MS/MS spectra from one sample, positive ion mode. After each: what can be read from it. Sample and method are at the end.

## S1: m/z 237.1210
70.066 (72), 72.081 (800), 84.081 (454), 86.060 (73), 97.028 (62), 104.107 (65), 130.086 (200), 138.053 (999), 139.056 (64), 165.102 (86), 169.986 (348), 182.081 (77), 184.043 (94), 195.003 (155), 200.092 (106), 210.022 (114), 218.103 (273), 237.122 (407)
C10H18N2NaO3+; most likely C10H18N2O3 as [M+Na]+. No structure assigned. Observed at 17 s.

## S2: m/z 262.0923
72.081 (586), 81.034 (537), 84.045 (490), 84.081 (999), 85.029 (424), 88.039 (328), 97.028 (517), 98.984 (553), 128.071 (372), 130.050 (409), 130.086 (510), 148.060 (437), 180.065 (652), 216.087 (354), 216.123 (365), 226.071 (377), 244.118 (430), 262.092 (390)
Best ion formula, uncertain: C10H16NO7+. Observed at 20 s.

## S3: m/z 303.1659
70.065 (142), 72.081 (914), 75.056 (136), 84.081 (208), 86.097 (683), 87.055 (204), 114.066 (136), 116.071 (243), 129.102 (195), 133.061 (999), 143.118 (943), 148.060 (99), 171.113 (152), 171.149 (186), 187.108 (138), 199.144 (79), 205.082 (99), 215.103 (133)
C12H23N4O5+; most likely C12H22N4O5 as [M+H]+. No structure assigned. Likely class: Polypeptides. Observed at 24 s.

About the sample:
Source: Mus musculus
Instrument: Q Exactive
Preparation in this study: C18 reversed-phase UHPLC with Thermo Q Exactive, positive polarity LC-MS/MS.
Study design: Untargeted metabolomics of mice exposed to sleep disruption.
This injection: treatment: sleep disruption (group not specified); strain: C57BL/6N; method: C18 reversed-phase UHPLC, positive mode, Q Exactive
Project: ONR MouseStudy
